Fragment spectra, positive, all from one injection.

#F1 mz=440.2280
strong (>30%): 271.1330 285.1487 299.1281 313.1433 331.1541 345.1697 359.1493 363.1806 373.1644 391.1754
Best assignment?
Likely formula C22H30O8 ([M+NH4]+, ion C22H34NO8+). (p = 0.99). Retention time: 555 s.
Fragment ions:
- 313.1433 C19H21O4+
- 331.1541 C19H23O5+
- 345.1697 C20H25O5+
- 359.1493 C20H23O6+
- 363.1806 C20H27O6+
- 373.1644 C21H25O6+
- 391.1754 C21H27O7+

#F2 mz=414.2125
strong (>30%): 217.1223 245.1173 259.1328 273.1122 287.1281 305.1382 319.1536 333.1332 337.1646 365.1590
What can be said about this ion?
Likely formula C20H28O8 ([M+NH4]+, ion C20H32NO8+). (p = 0.98). Retention time: 555 s.
Fragment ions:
- 217.1223 C14H17O2+
- 287.1281 C17H19O4+
- 305.1382 C17H21O5+
- 333.1332 C18H21O6+
- 337.1646 C18H25O6+
- 365.1590 C19H25O7+

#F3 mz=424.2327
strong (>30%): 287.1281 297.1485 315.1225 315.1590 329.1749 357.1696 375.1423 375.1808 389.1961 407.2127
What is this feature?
Likely formula C22H30O7 ([M+NH4]+, ion C22H34NO7+). (p = 0.94). Retention time: 556 s.
Fragment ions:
- 297.1485 C19H21O3+
- 315.1590 C19H23O4+
- 329.1749 C20H25O4+
- 357.1696 C21H25O5+
- 375.1808 C21H27O6+
- 389.1961 C22H29O6+

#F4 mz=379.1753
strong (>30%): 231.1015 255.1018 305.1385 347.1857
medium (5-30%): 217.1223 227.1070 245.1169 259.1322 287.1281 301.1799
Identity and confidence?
Likely formula C20H26O7 ([M+H]+, ion C20H27O7+). (p = 0.91). Retention time: 558 s.
Candidates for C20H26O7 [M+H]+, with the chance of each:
- COC(=O)CC1OC(=O)C=C2C3(C)CCCC(C)(C(C)=O)C3C(O)C3OC213 (0.18)
- other (0.82)
Fragment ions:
- 217.1223 C14H17O2+
- 227.1070 C15H15O2+
- 231.1015 C14H15O3+
- 287.1281 C17H19O4+
- 301.1799 C19H25O3+
- 305.1385 C17H21O5+

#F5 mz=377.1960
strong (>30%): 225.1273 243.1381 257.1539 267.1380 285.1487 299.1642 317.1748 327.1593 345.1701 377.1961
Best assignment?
Composition C21H29O6+; not identified further. (p = 1.00). Retention time: 558 s.
Fragment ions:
- 225.1273 C16H17O+
- 243.1381 C16H19O2+
- 257.1539 C17H21O2+
- 267.1380 C18H19O2+
- 285.1487 C18H21O3+
- 299.1642 C19H23O3+
- 317.1748 C19H25O4+
- 327.1593 C20H23O4+
- 345.1701 C20H25O5+
- 377.1961 C21H29O6+ (precursor)

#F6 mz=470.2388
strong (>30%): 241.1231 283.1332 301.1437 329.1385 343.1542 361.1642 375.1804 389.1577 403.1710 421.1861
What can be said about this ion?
Likely formula C23H32O9 ([M+NH4]+, ion C23H36NO9+). (p = 0.97). Retention time: 560 s.
Fragment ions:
- 241.1231 C16H17O2+
- 343.1542 C20H23O5+
- 361.1642 C20H25O6+
- 375.1804 C21H27O6+
- 421.1861 C22H29O8+

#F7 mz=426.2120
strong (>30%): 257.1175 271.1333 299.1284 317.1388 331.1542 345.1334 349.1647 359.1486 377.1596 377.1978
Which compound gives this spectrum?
Likely formula C21H28O8 ([M+NH4]+, ion C21H32NO8+). (p = 0.97). Retention time: 562 s.
Fragment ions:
- 299.1284 C18H19O4+
- 317.1388 C18H21O5+
- 331.1542 C19H23O5+
- 345.1334 C19H21O6+
- 349.1647 C19H25O6+
- 359.1486 C20H23O6+
- 377.1596 C20H25O7+

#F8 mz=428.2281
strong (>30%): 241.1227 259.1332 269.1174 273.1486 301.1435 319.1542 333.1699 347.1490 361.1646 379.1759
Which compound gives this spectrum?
Likely formula C21H30O8 ([M+NH4]+, ion C21H34NO8+). (p = 0.96). Retention time: 566 s.
Fragment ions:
- 301.1435 C18H21O4+
- 319.1542 C18H23O5+
- 333.1699 C19H25O5+
- 347.1490 C19H23O6+
- 361.1646 C20H25O6+
- 379.1759 C20H27O7+

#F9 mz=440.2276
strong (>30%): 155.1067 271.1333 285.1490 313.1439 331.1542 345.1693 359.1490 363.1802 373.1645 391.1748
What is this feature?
Likely formula C22H30O8 ([M+NH4]+, ion C22H34NO8+). (p = 0.98). Retention time: 567 s.
Fragment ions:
- 155.1067 C9H15O2+
- 313.1439 C19H21O4+
- 331.1542 C19H23O5+
- 345.1693 C20H25O5+
- 359.1490 C20H23O6+
- 363.1802 C20H27O6+
- 373.1645 C21H25O6+
- 391.1748 C21H27O7+

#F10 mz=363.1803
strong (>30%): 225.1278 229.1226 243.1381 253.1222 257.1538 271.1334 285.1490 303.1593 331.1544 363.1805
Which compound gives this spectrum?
Composition C20H27O6+; not identified further. (p = 1.00). Retention time: 572 s.
Fragment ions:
- 225.1278 C16H17O+
- 229.1226 C15H17O2+
- 243.1381 C16H19O2+
- 253.1222 C17H17O2+
- 257.1538 C17H21O2+
- 271.1334 C17H19O3+
- 285.1490 C18H21O3+
- 303.1593 C18H23O4+
- 331.1544 C19H23O5+
- 363.1805 C20H27O6+ (precursor)

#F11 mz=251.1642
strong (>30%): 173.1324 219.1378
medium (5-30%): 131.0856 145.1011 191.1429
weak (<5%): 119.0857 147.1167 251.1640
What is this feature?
Composition C15H23O3+; not identified further. (p = 1.00). Retention time: 574 s.
Fragment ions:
- 131.0856 C10H11+
- 145.1011 C11H13+
- 173.1324 C13H17+
- 191.1429 C13H19O+
- 219.1378 C14H19O2+
- 251.1640 C15H23O3+ (precursor)

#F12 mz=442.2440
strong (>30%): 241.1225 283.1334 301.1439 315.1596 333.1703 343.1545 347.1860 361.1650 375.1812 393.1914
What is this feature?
Likely formula C22H32O8 ([M+NH4]+, ion C22H36NO8+). (p = 0.97). Retention time: 574 s.
Fragment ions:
- 241.1225 C16H17O2+
- 315.1596 C19H23O4+
- 333.1703 C19H25O5+
- 343.1545 C20H23O5+
- 347.1860 C20H27O5+
- 361.1650 C20H25O6+
- 375.1812 C21H27O6+
- 393.1914 C21H29O7+

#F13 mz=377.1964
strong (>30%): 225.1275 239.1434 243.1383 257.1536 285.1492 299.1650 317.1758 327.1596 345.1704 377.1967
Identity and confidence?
Composition C21H29O6+; not identified further. (p = 1.00). Retention time: 575 s.
Fragment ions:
- 225.1275 C16H17O+
- 239.1434 C17H19O+
- 243.1383 C16H19O2+
- 257.1536 C17H21O2+
- 285.1492 C18H21O3+
- 299.1650 C19H23O3+
- 317.1758 C19H25O4+
- 327.1596 C20H23O4+
- 345.1704 C20H25O5+
- 377.1967 C21H29O6+ (precursor)

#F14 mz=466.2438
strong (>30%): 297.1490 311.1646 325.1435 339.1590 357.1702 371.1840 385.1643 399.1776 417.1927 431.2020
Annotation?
Likely formula C24H32O8 ([M+NH4]+, ion C24H36NO8+). (p = 0.96). Retention time: 576 s.
Fragment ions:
- 339.1590 C21H23O4+
- 357.1702 C21H25O5+
- 385.1643 C22H25O6+
- 417.1927 C23H29O7+

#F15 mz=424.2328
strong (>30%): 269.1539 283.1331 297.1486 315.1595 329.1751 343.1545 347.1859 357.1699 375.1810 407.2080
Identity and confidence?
Likely formula C22H30O7 ([M+NH4]+, ion C22H34NO7+). (p = 0.92). Retention time: 579 s.
Fragment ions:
- 297.1486 C19H21O3+
- 315.1595 C19H23O4+
- 329.1751 C20H25O4+
- 343.1545 C20H23O5+
- 347.1859 C20H27O5+
- 357.1699 C21H25O5+
- 375.1810 C21H27O6+
- 407.2080 C22H31O7+

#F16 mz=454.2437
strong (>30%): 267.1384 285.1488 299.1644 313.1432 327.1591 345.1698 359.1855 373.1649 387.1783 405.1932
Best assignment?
Likely formula C23H32O8 ([M+NH4]+, ion C23H36NO8+). (p = 0.99). Retention time: 579 s.
Fragment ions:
- 327.1591 C20H23O4+
- 345.1698 C20H25O5+
- 359.1855 C21H27O5+
- 373.1649 C21H25O6+
- 405.1932 C22H29O7+

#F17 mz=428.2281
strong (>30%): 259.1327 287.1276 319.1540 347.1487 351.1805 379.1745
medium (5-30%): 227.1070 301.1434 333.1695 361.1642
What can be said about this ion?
Likely formula C21H30O8 ([M+NH4]+, ion C21H34NO8+). (p = 0.96). Retention time: 579 s.
Fragment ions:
- 227.1070 C15H15O2+
- 301.1434 C18H21O4+
- 319.1540 C18H23O5+
- 333.1695 C19H25O5+
- 347.1487 C19H23O6+
- 351.1805 C19H27O6+
- 361.1642 C20H25O6+

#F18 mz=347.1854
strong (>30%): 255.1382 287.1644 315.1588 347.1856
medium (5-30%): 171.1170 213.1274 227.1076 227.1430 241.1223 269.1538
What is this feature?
Composition C20H27O5+; not identified further. (p = 1.00). Retention time: 580 s.
Fragment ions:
- 171.1170 C13H15+
- 213.1274 C15H17O+
- 227.1076 C15H15O2+
- 227.1430 C16H19O+
- 241.1223 C16H17O2+
- 255.1382 C17H19O2+
- 269.1538 C18H21O2+
- 287.1644 C18H23O3+
- 315.1588 C19H23O4+
- 347.1856 C20H27O5+ (precursor)

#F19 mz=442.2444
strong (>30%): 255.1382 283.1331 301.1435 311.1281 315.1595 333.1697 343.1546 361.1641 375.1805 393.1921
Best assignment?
Likely formula C22H32O8 ([M+NH4]+, ion C22H36NO8+). (p = 0.96). Retention time: 580 s.
Fragment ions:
- 311.1281 C19H19O4+
- 315.1595 C19H23O4+
- 333.1697 C19H25O5+
- 343.1546 C20H23O5+
- 361.1641 C20H25O6+
- 375.1805 C21H27O6+
- 393.1921 C21H29O7+

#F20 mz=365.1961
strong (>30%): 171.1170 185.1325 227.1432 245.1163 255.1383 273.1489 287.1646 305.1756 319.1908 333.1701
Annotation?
Composition C20H29O6+; not identified further. (p = 1.00). Retention time: 581 s.
Fragment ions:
- 171.1170 C13H15+
- 185.1325 C14H17+
- 227.1432 C16H19O+
- 255.1383 C17H19O2+
- 273.1489 C17H21O3+
- 287.1646 C18H23O3+
- 305.1756 C18H25O4+
- 319.1908 C19H27O4+
- 333.1701 C19H25O5+

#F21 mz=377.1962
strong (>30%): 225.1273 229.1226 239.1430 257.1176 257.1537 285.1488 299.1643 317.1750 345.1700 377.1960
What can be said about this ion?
Composition C21H29O6+; not identified further. (p = 1.00). Retention time: 581 s.
Fragment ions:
- 225.1273 C16H17O+
- 229.1226 C15H17O2+
- 239.1430 C17H19O+
- 257.1176 C16H17O3+
- 257.1537 C17H21O2+
- 285.1488 C18H21O3+
- 299.1643 C19H23O3+
- 317.1750 C19H25O4+
- 345.1700 C20H25O5+
- 377.1960 C21H29O6+ (precursor)

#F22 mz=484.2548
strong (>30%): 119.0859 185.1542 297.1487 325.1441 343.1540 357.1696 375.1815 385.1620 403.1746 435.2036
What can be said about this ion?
Likely formula C24H34O9 ([M+NH4]+, ion C24H38NO9+). (p = 0.97). Retention time: 583 s.
Fragment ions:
- 119.0859 C9H11+
- 185.1542 C11H21O2+
- 357.1696 C21H25O5+
- 375.1815 C21H27O6+
- 403.1746 C22H27O7+
- 435.2036 C23H31O8+

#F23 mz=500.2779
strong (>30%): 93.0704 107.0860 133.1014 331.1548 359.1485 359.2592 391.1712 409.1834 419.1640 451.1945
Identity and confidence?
LPE 20:5, C25H42NO7P, [M+H]+; lysophosphatidylethanolamine by its class-specific fragments. Double-bond position and branching are not determined. Retention time: 585 s.
Fragment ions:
- 93.0704 C7H9+
- 107.0860 C8H11+
- 133.1014 C10H13+
- 331.1548 C15H26NO5P+•
- 359.2592 C23H35O3+

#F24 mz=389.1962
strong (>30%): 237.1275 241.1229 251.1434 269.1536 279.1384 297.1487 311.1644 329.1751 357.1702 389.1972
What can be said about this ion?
Composition C22H29O6+; not identified further. (p = 1.00). Retention time: 585 s.
Fragment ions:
- 237.1275 C17H17O+
- 241.1229 C16H17O2+
- 251.1434 C18H19O+
- 269.1536 C18H21O2+
- 279.1384 C19H19O2+
- 297.1487 C19H21O3+
- 311.1644 C20H23O3+
- 329.1751 C20H25O4+
- 357.1702 C21H25O5+
- 389.1972 C22H29O6+ (precursor)

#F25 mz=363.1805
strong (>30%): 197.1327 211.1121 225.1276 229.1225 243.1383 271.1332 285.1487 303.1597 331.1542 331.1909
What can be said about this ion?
Composition C20H27O6+; not identified further. (p = 1.00). Retention time: 586 s.
Fragment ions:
- 197.1327 C15H17+
- 211.1121 C15H15O+
- 225.1276 C16H17O+
- 229.1225 C15H17O2+
- 243.1383 C16H19O2+
- 271.1332 C17H19O3+
- 285.1487 C18H21O3+
- 303.1597 C18H23O4+
- 331.1542 C19H23O5+

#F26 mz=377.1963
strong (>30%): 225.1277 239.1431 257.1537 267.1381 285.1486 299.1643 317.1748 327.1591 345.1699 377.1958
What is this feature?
Composition C21H29O6+; not identified further. Likely class: Prenol lipids. (p = 1.00). Retention time: 587 s.
Fragment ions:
- 225.1277 C16H17O+
- 239.1431 C17H19O+
- 257.1537 C17H21O2+
- 267.1381 C18H19O2+
- 285.1486 C18H21O3+
- 299.1643 C19H23O3+
- 317.1748 C19H25O4+
- 327.1591 C20H23O4+
- 345.1699 C20H25O5+
- 377.1958 C21H29O6+ (precursor)

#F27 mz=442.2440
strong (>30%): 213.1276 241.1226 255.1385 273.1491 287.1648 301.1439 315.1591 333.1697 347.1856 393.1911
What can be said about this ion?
Likely formula C22H32O8 ([M+NH4]+, ion C22H36NO8+). (p = 0.97). Retention time: 589 s.
Fragment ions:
- 213.1276 C15H17O+
- 241.1226 C16H17O2+
- 315.1591 C19H23O4+
- 333.1697 C19H25O5+
- 347.1856 C20H27O5+
- 393.1911 C21H29O7+

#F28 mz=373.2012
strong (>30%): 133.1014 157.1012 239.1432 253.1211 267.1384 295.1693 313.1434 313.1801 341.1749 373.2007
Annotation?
Composition C22H29O5+; not identified further. (p = 1.00). Retention time: 589 s.
Fragment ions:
- 133.1014 C10H13+
- 157.1012 C12H13+
- 239.1432 C17H19O+
- 267.1384 C18H19O2+
- 295.1693 C20H23O2+
- 313.1434 C19H21O4+
- 313.1801 C20H25O3+
- 341.1749 C21H25O4+
- 373.2007 C22H29O5+ (precursor)

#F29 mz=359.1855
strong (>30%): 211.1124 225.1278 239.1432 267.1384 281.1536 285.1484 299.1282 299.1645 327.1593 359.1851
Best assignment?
Composition C21H27O5+; not identified further. (p = 1.00). Retention time: 589 s.
Fragment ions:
- 211.1124 C15H15O+
- 225.1278 C16H17O+
- 239.1432 C17H19O+
- 267.1384 C18H19O2+
- 281.1536 C19H21O2+
- 285.1484 C18H21O3+
- 299.1282 C18H19O4+
- 299.1645 C19H23O3+
- 327.1593 C20H23O4+
- 359.1851 C21H27O5+ (precursor)

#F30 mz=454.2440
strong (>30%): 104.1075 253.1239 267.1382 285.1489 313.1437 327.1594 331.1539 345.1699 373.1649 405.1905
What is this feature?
Composition C23H36NO8+; not identified further. (p = 1.00). Retention time: 591 s.
Fragment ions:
- 327.1594 C20H23O4+
- 345.1699 C20H25O5+
- 373.1649 C21H25O6+
- 405.1905 C22H29O7+

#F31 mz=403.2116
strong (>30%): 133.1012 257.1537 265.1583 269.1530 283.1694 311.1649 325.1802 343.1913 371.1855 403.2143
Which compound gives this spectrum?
Composition C23H31O6+; not identified further. (p = 0.98). Retention time: 592 s.
Fragment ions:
- 133.1012 C10H13+
- 257.1537 C17H21O2+
- 283.1694 C19H23O2+
- 311.1649 C20H23O3+
- 325.1802 C21H25O3+
- 343.1913 C21H27O4+
- 371.1855 C22H27O5+
- 403.2143 C23H31O6+ (precursor)

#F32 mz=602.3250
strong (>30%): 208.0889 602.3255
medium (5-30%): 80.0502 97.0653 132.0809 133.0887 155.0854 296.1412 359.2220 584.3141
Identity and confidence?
Ion C33H41FN7O3+; neutral C33H40FN7O3, RDBE 17; structure open. Retention time: 593 s.
Fragment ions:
- 97.0653 C6H9O+
- 132.0809 C9H10N+
- 155.0854 C12H11+
- 208.0889 C10H11FN3O+
- 359.2220 C15H28FN6O3+
- 584.3141 C33H39FN7O2+
- 602.3255 C33H41FN7O3+ (precursor)

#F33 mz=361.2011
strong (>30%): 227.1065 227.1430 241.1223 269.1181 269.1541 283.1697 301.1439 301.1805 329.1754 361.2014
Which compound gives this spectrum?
Composition C21H29O5+; not identified further. (p = 0.99). Retention time: 595 s.
Fragment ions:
- 227.1065 C15H15O2+
- 227.1430 C16H19O+
- 241.1223 C16H17O2+
- 269.1541 C18H21O2+
- 283.1697 C19H23O2+
- 301.1439 C18H21O4+
- 301.1805 C19H25O3+
- 329.1754 C20H25O4+
- 361.2014 C21H29O5+ (precursor)

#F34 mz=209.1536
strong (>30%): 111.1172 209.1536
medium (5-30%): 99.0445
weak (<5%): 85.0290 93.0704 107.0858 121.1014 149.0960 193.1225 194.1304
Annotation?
Composition C13H21O2+; not identified further. (p = 1.00). Retention time: 595 s.
Fragment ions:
- 85.0290 C4H5O2+
- 93.0704 C7H9+
- 99.0445 C5H7O2+
- 107.0858 C8H11+
- 111.1172 C8H15+
- 121.1014 C9H13+
- 149.0960 C10H13O+
- 193.1225 C12H17O2+
- 209.1536 C13H21O2+ (precursor)

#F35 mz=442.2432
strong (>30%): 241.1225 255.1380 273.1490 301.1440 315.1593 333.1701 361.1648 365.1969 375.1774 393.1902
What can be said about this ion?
Likely formula C22H32O8 ([M+NH4]+, ion C22H36NO8+). (p = 0.96). Retention time: 597 s.
Fragment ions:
- 241.1225 C16H17O2+
- 315.1593 C19H23O4+
- 333.1701 C19H25O5+
- 361.1648 C20H25O6+
- 365.1969 C20H29O6+
- 393.1902 C21H29O7+

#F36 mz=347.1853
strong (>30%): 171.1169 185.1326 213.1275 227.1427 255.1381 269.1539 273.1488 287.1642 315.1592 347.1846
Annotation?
Composition C20H27O5+; not identified further. (p = 1.00). Retention time: 598 s.
Fragment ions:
- 171.1169 C13H15+
- 185.1326 C14H17+
- 213.1275 C15H17O+
- 227.1427 C16H19O+
- 255.1381 C17H19O2+
- 269.1539 C18H21O2+
- 273.1488 C17H21O3+
- 287.1642 C18H23O3+
- 315.1592 C19H23O4+
- 347.1846 C20H27O5+ (precursor)

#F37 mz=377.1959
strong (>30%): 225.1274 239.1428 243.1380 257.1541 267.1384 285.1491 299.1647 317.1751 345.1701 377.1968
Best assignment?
Composition C21H29O6+; not identified further. (p = 0.99). Retention time: 599 s.
Fragment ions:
- 225.1274 C16H17O+
- 239.1428 C17H19O+
- 243.1380 C16H19O2+
- 257.1541 C17H21O2+
- 267.1384 C18H19O2+
- 285.1491 C18H21O3+
- 299.1647 C19H23O3+
- 317.1751 C19H25O4+
- 345.1701 C20H25O5+
- 377.1968 C21H29O6+ (precursor)

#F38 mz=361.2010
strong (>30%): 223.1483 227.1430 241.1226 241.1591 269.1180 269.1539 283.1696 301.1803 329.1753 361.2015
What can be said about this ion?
Composition C21H29O5+; not identified further. (p = 1.00). Retention time: 601 s.
Fragment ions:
- 223.1483 C17H19+
- 227.1430 C16H19O+
- 241.1226 C16H17O2+
- 241.1591 C17H21O+
- 269.1539 C18H21O2+
- 283.1696 C19H23O2+
- 301.1803 C19H25O3+
- 329.1753 C20H25O4+
- 361.2015 C21H29O5+ (precursor)

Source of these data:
Source given for the study: environmental samples
Acquired on: Q Exactive
Preparation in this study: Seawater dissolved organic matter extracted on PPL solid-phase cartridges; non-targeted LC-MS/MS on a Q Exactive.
Extract: PPL solid-phase extraction
Material: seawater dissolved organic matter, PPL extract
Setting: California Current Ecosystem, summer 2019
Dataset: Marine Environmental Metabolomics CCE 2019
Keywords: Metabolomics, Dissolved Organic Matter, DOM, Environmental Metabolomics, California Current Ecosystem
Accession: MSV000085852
